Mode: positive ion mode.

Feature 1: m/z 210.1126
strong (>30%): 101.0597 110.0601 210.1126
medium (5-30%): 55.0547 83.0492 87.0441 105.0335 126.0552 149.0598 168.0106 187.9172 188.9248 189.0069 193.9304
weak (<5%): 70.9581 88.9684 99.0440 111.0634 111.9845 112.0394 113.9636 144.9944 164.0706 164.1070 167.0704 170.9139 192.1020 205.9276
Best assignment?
The ion is C11H16NO3+. (p = 0.98). Observed at 0.5 min.
Peak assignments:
210.1126 precursor
192.1020 C11H14NO2+ (loss of H2O)
167.0704 C9H11O3+ (loss of C2H5N)
164.1070 C10H14NO+ (loss of CH2O2)
164.0706 C9H10NO2+ (loss of C2H6O)
149.0598 C9H9O2+ (loss of C2H7NO)
126.0552 C6H8NO2+ (loss of C5H8O)
112.0394 C5H6NO2+ (loss of C6H10O)
110.0601 C6H8NO+
105.0335 C7H5O+
101.0597 C5H9O2+
99.0440 C5H7O2+
87.0441 C4H7O2+
83.0492 C5H7O+
55.0547 C4H7+

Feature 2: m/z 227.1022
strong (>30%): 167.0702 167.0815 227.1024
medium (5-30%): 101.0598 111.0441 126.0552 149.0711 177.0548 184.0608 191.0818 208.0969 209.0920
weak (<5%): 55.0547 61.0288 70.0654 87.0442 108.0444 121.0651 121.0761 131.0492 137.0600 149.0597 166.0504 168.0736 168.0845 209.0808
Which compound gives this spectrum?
C10H15N2O4+; most likely C10H14N2O4 as [M+H]+. No structure assigned. (p = 0.81). Observed at 0.4 min.
Peak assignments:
227.1024 precursor
209.0920 C10H13N2O3+ (loss of H2O)
191.0818 C10H11N2O2+ (loss of 2 H2O)
184.0608 C8H10NO4+ (loss of C2H5N)
167.0815 C8H11N2O2+ (loss of C2H4O2)
167.0702 C9H11O3+ (loss of CH4N2O)
166.0504 C8H8NO3+ (loss of C2H7NO)
149.0711 C8H9N2O+ (loss of C2H6O3)
149.0597 C9H9O2+ (loss of CH6N2O2)
137.0600 C8H9O2+ (loss of C2H6N2O2)
131.0492 C9H7O+ (loss of CH8N2O3)
126.0552 C6H8NO2+
121.0761 C7H9N2+
121.0651 C8H9O+
111.0441 C6H7O2+
108.0444 C6H6NO+
101.0598 C5H9O2+
87.0442 C4H7O2+
70.0654 C4H8N+
61.0288 C2H5O2+
55.0547 C4H7+
Ranked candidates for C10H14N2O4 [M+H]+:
O=C(O)CCC1C=NC(CCC(=O)O)C=N1 12%
Cyclo(Pro-Glu), O=C(O)CCC1NC(=O)C2CCCN2C1=O 4%
something else 84%

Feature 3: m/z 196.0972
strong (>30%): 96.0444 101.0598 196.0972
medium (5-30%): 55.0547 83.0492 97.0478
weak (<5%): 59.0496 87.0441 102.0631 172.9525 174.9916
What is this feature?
The ion is C10H14NO3+. (p = 0.99). Observed at 0.4 min.
Peak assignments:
196.0972 precursor
101.0598 C5H9O2+ (loss of C5H5NO)
96.0444 C5H6NO+
87.0441 C4H7O2+
83.0492 C5H7O+
59.0496 C3H7O+
55.0547 C4H7+
Ranked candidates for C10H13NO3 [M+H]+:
5-(4-oxo-1-pyridinyl)pentanoic acid, O=C(O)CCCCn1ccc(=O)cc1 14%
O=C([O-])CCCC[n+]1cccc(O)c1 (in silico) 3%
something else 83%

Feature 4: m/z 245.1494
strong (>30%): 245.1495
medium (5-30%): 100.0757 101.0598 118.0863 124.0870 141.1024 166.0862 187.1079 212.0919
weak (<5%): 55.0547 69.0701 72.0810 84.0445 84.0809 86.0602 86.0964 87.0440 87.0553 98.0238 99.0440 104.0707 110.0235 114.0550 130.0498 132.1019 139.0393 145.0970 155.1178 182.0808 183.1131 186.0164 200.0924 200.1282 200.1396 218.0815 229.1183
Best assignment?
The ion is C11H21N2O4+. Likely class: Carboxylic acids and derivatives. (p = 0.99). Observed at 0.5 min.
Peak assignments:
245.1495 precursor
229.1183 C10H17N2O4+ (loss of CH4)
200.1282 C10H18NO3+ (loss of CH3NO)
200.0924 C9H14NO4+ (loss of C2H7N)
187.1079 C8H15N2O3+ (loss of C3H6O)
183.1131 C9H15N2O2+ (loss of C2H6O2)
182.0808 C9H12NO3+ (loss of C2H9NO)
166.0862 C9H12NO2+ (loss of C2H9NO2)
155.1178 C8H15N2O+ (loss of C3H6O3)
145.0970 C6H13N2O2+
141.1024 C7H13N2O+
132.1019 C6H14NO2+
130.0498 C5H8NO3+
118.0863 C5H12NO2+
114.0550 C5H8NO2+
110.0235 C5H4NO2+
104.0707 C4H10NO2+
101.0598 C5H9O2+
100.0757 C5H10NO+
99.0440 C5H7O2+
98.0238 C4H4NO2+
87.0553 C3H7N2O+
87.0440 C4H7O2+
86.0964 C5H12N+
86.0602 C4H8NO+
84.0809 C5H10N+
84.0445 C4H6NO+
72.0810 C4H10N+
69.0701 C5H9+
55.0547 C4H7+

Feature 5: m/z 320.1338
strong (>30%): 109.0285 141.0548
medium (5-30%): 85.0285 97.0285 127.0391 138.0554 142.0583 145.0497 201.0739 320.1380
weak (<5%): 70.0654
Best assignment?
C13H22NO8+; most likely C13H18O8 as [M+NH4]+. No structure assigned. Likely class: Organooxygen compounds. (p = 0.97). Observed at 0.5 min.
Peak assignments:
320.1380 precursor
145.0497 C6H9O4+
141.0548 C7H9O3+
127.0391 C6H7O3+
109.0285 C6H5O2+
97.0285 C5H5O2+
85.0285 C4H5O2+
Ranked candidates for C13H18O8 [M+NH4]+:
Methoxybenzenediol + O-Hex, COc1cc(O)ccc1OC1OC(CO)C(O)C(O)C1O 26%
COc1cc(O)cc(OC2OC(CO)C(O)C(O)C2O)c1 13%
Tachioside, COc1cc(OC2OC(CO)C(O)C(O)C2O)ccc1O 12%
COc1ccc(O)c(OC2OC(CO)C(O)C(O)C2O)c1 7%
COc1c(O)cccc1OC1OC(CO)C(O)C(O)C1O 6%
something else 36%

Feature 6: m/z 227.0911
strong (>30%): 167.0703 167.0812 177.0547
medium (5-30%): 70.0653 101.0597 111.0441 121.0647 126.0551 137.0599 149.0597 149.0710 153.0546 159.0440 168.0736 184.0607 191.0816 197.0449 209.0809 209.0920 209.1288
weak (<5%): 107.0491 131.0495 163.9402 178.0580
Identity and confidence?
C11H15O5+; most likely C11H14O5 as [M+H]+. No structure assigned. (p = 0.92). Observed at 0.4 min.
Peak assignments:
209.0809 C11H13O4+ (loss of H2O)
197.0449 C9H9O5+ (loss of C2H6)
177.0547 C10H9O3+ (loss of CH6O2)
167.0703 C9H11O3+ (loss of C2H4O2)
159.0440 C10H7O2+ (loss of CH8O3)
153.0546 C8H9O3+ (loss of C3H6O2)
149.0597 C9H9O2+ (loss of C2H6O3)
137.0599 C8H9O2+ (loss of C3H6O3)
131.0495 C9H7O+ (loss of C2H8O4)
121.0647 C8H9O+
111.0441 C6H7O2+
107.0491 C7H7O+
101.0597 C5H9O2+

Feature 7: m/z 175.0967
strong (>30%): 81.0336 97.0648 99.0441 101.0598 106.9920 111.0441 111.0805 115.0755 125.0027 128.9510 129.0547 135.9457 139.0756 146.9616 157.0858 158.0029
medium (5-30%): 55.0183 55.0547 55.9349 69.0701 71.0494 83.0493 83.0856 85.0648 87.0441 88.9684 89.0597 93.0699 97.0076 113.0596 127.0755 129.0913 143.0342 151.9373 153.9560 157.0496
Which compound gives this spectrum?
The ion is C8H15O4+. (p = 1.00). Observed at 0.5 min.
Peak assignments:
157.0858 C8H13O3+ (loss of H2O)
139.0756 C8H11O2+ (loss of 2 H2O)
129.0913 C7H13O2+ (loss of CH2O2)
129.0547 C6H9O3+ (loss of C2H6O)
127.0755 C7H11O2+ (loss of CH4O2)
115.0755 C6H11O2+ (loss of C2H4O2)
113.0596 C6H9O2+ (loss of C2H6O2)
111.0805 C7H11O+ (loss of CH2O2 + H2O)
111.0441 C6H7O2+ (loss of C2H8O2)
101.0598 C5H9O2+ (loss of C3H6O2)
99.0441 C5H7O2+ (loss of C3H8O2)
97.0648 C6H9O+ (loss of C2H6O3)
93.0699 C7H9+ (loss of CH6O4)
89.0597 C4H9O2+ (loss of C4H6O2)
87.0441 C4H7O2+ (loss of C4H8O2)
85.0648 C5H9O+ (loss of C3H6O3)
83.0856 C6H11+ (loss of C2H4O4)
83.0493 C5H7O+ (loss of C3H8O3)
81.0336 C5H5O+ (loss of C3H10O3)
71.0494 C4H7O+
69.0701 C5H9+
55.0547 C4H7+
55.0183 C3H3O+

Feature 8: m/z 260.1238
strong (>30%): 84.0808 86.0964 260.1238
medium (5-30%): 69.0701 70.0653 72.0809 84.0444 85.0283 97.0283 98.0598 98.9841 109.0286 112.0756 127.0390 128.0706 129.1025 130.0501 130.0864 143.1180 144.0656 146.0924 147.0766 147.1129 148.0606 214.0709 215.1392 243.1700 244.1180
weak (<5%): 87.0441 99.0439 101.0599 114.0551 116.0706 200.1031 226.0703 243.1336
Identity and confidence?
C10H18N3O5+; most likely C10H17N3O5 as [M+H]+. No structure assigned. Likely class: Carboxylic acids and derivatives. (p = 0.93). Observed at 0.4 min.
Peak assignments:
260.1238 precursor
214.0709 C9H12NO5+ (loss of CH6N2)
200.1031 C8H14N3O3+ (loss of C2H4O2)
148.0606 C5H10NO4+
147.1129 C6H15N2O2+
147.0766 C5H11N2O3+
146.0924 C5H12N3O2+
144.0656 C6H10NO3+
143.1180 C7H15N2O+
130.0864 C6H12NO2+
130.0501 C5H8NO3+
129.1025 C6H13N2O+
128.0706 C6H10NO2+
127.0390 C6H7O3+
116.0706 C5H10NO2+
114.0551 C5H8NO2+
112.0756 C6H10NO+
109.0286 C6H5O2+
101.0599 C5H9O2+
99.0439 C5H7O2+
98.0598 C5H8NO+
97.0283 C5H5O2+
87.0441 C4H7O2+
86.0964 C5H12N+
85.0283 C4H5O2+
84.0808 C5H10N+
84.0444 C4H6NO+
72.0809 C4H10N+
70.0653 C4H8N+
69.0701 C5H9+

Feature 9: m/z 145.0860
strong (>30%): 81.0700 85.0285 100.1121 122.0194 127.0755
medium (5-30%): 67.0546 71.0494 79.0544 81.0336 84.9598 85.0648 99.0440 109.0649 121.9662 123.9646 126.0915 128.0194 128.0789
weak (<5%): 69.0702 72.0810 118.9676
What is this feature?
C7H13O3+; most likely C7H12O3 as [M+H]+. No structure assigned. (p = 0.94). Observed at 0.6 min.
Peak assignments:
127.0755 C7H11O2+ (loss of H2O)
109.0649 C7H9O+ (loss of 2 H2O)
99.0440 C5H7O2+ (loss of C2H6O)
85.0648 C5H9O+ (loss of C2H4O2)
85.0285 C4H5O2+ (loss of C3H8O)
81.0700 C6H9+ (loss of CH2O2 + H2O)
81.0336 C5H5O+ (loss of C2H8O2)
79.0544 C6H7+ (loss of CH6O3)
71.0494 C4H7O+ (loss of C3H6O2)
69.0702 C5H9+ (loss of C2H4O3)
67.0546 C5H7+ (loss of C2H6O3)
Ranked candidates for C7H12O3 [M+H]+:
3-(oxolan-2-yl)propanoic acid, O=C(O)CCC1CCCO1 6%
5-(2-hydroxypropyl)oxolan-2-one, CC(O)CC1CCC(=O)O1 4%
something else 90%

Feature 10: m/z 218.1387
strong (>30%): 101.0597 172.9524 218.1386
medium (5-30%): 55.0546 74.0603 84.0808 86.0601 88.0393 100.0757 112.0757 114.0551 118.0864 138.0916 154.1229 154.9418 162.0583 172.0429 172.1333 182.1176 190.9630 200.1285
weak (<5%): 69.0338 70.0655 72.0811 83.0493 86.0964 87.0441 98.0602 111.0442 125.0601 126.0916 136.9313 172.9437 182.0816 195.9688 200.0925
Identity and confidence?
The ion is C10H20NO4+. (p = 1.00). Observed at 0.4 min.
Peak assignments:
218.1386 precursor
200.1285 C10H18NO3+ (loss of H2O)
182.1176 C10H16NO2+ (loss of 2 H2O)
172.1333 C9H18NO2+ (loss of CH2O2)
154.1229 C9H16NO+ (loss of CH2O2 + H2O)
138.0916 C8H12NO+ (loss of C2H8O3)
126.0916 C7H12NO+ (loss of C3H8O3)
125.0601 C7H9O2+ (loss of C3H11NO2)
118.0864 C5H12NO2+
114.0551 C5H8NO2+
112.0757 C6H10NO+
111.0442 C6H7O2+
101.0597 C5H9O2+
100.0757 C5H10NO+
98.0602 C5H8NO+
88.0393 C3H6NO2+
87.0441 C4H7O2+
86.0964 C5H12N+
86.0601 C4H8NO+
84.0808 C5H10N+
83.0493 C5H7O+
74.0603 C3H8NO+
72.0811 C4H10N+
70.0655 C4H8N+
69.0338 C4H5O+
55.0546 C4H7+

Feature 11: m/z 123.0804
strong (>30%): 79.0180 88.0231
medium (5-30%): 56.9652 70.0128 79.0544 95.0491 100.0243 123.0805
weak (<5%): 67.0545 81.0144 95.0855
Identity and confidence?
C8H11O+; most likely C8H10O as [M+H]+. No structure assigned. (p = 0.98). Observed at 0.7 min.
Peak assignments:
123.0805 precursor
95.0855 C7H11+ (loss of CO)
95.0491 C6H7O+ (loss of C2H4)
79.0544 C6H7+ (loss of C2H4O)
79.0180 C5H3O+ (loss of C3H8)
67.0545 C5H7+ (loss of C3H4O)

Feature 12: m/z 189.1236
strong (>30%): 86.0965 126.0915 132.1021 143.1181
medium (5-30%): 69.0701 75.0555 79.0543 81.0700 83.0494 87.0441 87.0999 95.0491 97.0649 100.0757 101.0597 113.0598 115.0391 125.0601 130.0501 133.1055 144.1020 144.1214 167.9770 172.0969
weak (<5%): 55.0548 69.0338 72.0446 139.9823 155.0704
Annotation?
C8H17N2O3+; most likely C8H16N2O3 as [M+H]+. No structure assigned. Likely class: Carboxylic acids and derivatives. (p = 0.95). Observed at 0.6 min.
Peak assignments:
172.0969 C8H14NO3+ (loss of NH3)
144.1020 C7H14NO2+ (loss of CH3NO)
143.1181 C7H15N2O+ (loss of CH2O2)
132.1021 C6H14NO2+ (loss of C2H3NO)
130.0501 C5H8NO3+ (loss of C3H9N)
126.0915 C7H12NO+ (loss of CH5NO2)
125.0601 C7H9O2+ (loss of CH8N2O)
115.0391 C5H7O3+ (loss of C3H10N2)
113.0598 C6H9O2+ (loss of C2H8N2O)
101.0597 C5H9O2+ (loss of C3H8N2O)
100.0757 C5H10NO+ (loss of C3H7NO2)
97.0649 C6H9O+ (loss of C2H8N2O2)
95.0491 C6H7O+ (loss of C2H10N2O2)
87.0441 C4H7O2+
86.0965 C5H12N+
83.0494 C5H7O+
81.0700 C6H9+
79.0543 C6H7+
75.0555 C2H7N2O+
72.0446 C3H6NO+
69.0701 C5H9+
69.0338 C4H5O+
55.0548 C4H7+
Ranked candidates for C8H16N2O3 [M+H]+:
Gly-Ile, CCC(C)C(NC(=O)CN)C(=O)O 21%
Gly-Leu, CC(C)CC(NC(=O)CN)C(=O)O 4%
something else 75%

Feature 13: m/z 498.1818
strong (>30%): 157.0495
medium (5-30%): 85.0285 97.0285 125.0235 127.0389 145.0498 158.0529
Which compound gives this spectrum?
C19H32NO14+; most likely C19H28O14 as [M+NH4]+. No structure assigned. (p = 0.98). Observed at 0.4 min.
Peak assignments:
157.0495 C7H9O4+
145.0498 C6H9O4+
127.0389 C6H7O3+
125.0235 C6H5O3+
97.0285 C5H5O2+
85.0285 C4H5O2+
Ranked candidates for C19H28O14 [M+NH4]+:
COc1cc(OC2OC(COC3OC(CO)C(O)C(O)C3O)C(O)C(O)C2O)cc(O)c1O (in silico) 9%
COc1c(O)cc(OC2OC(COC3OC(CO)C(O)C(O)C3O)C(O)C(O)C2O)cc1O (in silico) 4%
something else 87%

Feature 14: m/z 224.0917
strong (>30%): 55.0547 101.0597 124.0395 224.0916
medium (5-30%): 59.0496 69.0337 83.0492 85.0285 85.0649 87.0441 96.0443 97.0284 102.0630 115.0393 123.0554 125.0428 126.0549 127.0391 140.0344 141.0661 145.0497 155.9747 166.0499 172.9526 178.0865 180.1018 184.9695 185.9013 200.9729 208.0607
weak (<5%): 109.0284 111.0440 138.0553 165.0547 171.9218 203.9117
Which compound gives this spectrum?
The ion is C11H14NO4+. (p = 1.00). Observed at 0.3 min.
Peak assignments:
224.0916 precursor
208.0607 C10H10NO4+ (loss of CH4)
180.1018 C10H14NO2+ (loss of CO2)
178.0865 C10H12NO2+ (loss of CH2O2)
166.0499 C8H8NO3+ (loss of C3H6O)
165.0547 C9H9O3+ (loss of C2H5NO)
145.0497 C6H9O4+ (loss of C5H5N)
140.0344 C6H6NO3+ (loss of C5H8O)
138.0553 C7H8NO2+ (loss of C4H6O2)
127.0391 C6H7O3+ (loss of C5H7NO)
126.0549 C6H8NO2+ (loss of C5H6O2)
124.0395 C6H6NO2+
115.0393 C5H7O3+
111.0440 C6H7O2+
109.0284 C6H5O2+
101.0597 C5H9O2+
97.0284 C5H5O2+
96.0443 C5H6NO+
87.0441 C4H7O2+
85.0649 C5H9O+
85.0285 C4H5O2+
83.0492 C5H7O+
69.0337 C4H5O+
59.0496 C3H7O+
55.0547 C4H7+

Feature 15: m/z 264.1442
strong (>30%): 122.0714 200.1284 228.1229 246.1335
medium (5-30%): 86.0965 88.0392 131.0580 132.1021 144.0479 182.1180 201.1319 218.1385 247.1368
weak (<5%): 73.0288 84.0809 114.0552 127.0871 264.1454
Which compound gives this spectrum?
C11H22NO6+; most likely C11H21NO6 as [M+H]+. No structure assigned. Likely class: Carboxylic acids and derivatives. (p = 0.97). Observed at 0.4 min.
Peak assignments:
264.1454 precursor
246.1335 C11H20NO5+ (loss of H2O)
228.1229 C11H18NO4+ (loss of 2 H2O)
218.1385 C10H20NO4+ (loss of CH2O2)
200.1284 C10H18NO3+ (loss of CH2O2 + H2O)
182.1180 C10H16NO2+ (loss of CH6O4)
132.1021 C6H14NO2+
114.0552 C5H8NO2+
88.0392 C3H6NO2+
86.0965 C5H12N+
84.0809 C5H10N+
73.0288 C3H5O2+
Ranked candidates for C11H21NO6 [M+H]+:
CC(C)CC(NCC(=O)C(O)C(O)CO)C(=O)O 19%
CC(C)CC(NCC1(O)OCC(O)C1O)C(=O)O (in silico) 6%
something else 75%

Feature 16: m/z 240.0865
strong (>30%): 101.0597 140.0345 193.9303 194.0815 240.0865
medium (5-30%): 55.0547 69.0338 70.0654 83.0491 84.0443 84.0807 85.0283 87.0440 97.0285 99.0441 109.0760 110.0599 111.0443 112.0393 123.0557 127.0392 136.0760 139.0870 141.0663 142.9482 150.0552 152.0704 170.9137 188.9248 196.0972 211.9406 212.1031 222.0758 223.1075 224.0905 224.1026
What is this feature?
C11H14NO5+; most likely C11H13NO5 as [M+H]+. No structure assigned. (p = 0.80). Observed at 0.4 min.
Peak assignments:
240.0865 precursor
222.0758 C11H12NO4+ (loss of H2O)
196.0972 C10H14NO3+ (loss of CO2)
194.0815 C10H12NO3+ (loss of CH2O2)
152.0704 C8H10NO2+ (loss of C3H4O3)
150.0552 C8H8NO2+ (loss of C3H6O3)
140.0345 C6H6NO3+
136.0760 C8H10NO+
127.0392 C6H7O3+
112.0393 C5H6NO2+
111.0443 C6H7O2+
110.0599 C6H8NO+
101.0597 C5H9O2+
99.0441 C5H7O2+
97.0285 C5H5O2+
87.0440 C4H7O2+
85.0283 C4H5O2+
84.0807 C5H10N+
84.0443 C4H6NO+
83.0491 C5H7O+
70.0654 C4H8N+
69.0338 C4H5O+
55.0547 C4H7+
Ranked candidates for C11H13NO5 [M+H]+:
5-(4-nitrophenoxy)pentanoic acid, O=C(O)CCCCOc1ccc([N+](=O)[O-])cc1 14%
something else 86%

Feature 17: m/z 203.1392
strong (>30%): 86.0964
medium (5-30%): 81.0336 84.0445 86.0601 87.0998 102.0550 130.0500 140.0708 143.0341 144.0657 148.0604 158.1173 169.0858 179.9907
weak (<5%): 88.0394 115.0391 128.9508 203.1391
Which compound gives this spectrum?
C9H19N2O3+; most likely C9H18N2O3 as [M+H]+. No structure assigned. Likely class: Carboxylic acids and derivatives. (p = 0.94). Observed at 0.4 min.
Peak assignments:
203.1391 precursor
158.1173 C8H16NO2+ (loss of CH3NO)
144.0657 C6H10NO3+ (loss of C3H9N)
140.0708 C7H10NO2+ (loss of C2H9NO)
130.0500 C5H8NO3+ (loss of C4H11N)
115.0391 C5H7O3+ (loss of C4H12N2)
102.0550 C4H8NO2+
88.0394 C3H6NO2+
86.0964 C5H12N+
86.0601 C4H8NO+
84.0445 C4H6NO+
81.0336 C5H5O+

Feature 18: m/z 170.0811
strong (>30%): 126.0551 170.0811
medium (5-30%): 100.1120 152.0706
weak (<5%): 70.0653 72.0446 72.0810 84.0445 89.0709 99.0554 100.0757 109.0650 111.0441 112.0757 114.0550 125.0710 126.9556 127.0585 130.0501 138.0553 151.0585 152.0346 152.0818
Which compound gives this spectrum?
The ion is C8H12NO3+. (p = 1.00). Observed at 0.3 min.
Peak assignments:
170.0811 precursor
152.0706 C8H10NO2+ (loss of H2O)
138.0553 C7H8NO2+ (loss of CH4O)
130.0501 C5H8NO3+ (loss of C3H4)
126.0551 C6H8NO2+ (loss of C2H4O)
114.0550 C5H8NO2+ (loss of C3H4O)
112.0757 C6H10NO+ (loss of C2H2O2)
111.0441 C6H7O2+ (loss of C2H5NO)
109.0650 C7H9O+ (loss of CH3NO2)
100.0757 C5H10NO+ (loss of C3H2O2)
84.0445 C4H6NO+ (loss of C4H6O2)
72.0810 C4H10N+ (loss of C4H2O3)
72.0446 C3H6NO+ (loss of C5H6O2)
70.0653 C4H8N+

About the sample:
Organism or sample type: Homo sapiens
Acquired on: Q Exactive
Method: positive mode, Q Exactive
Material: stool
Clinical group: schizophrenia
Data set: Schizophrenia and aging study
Repository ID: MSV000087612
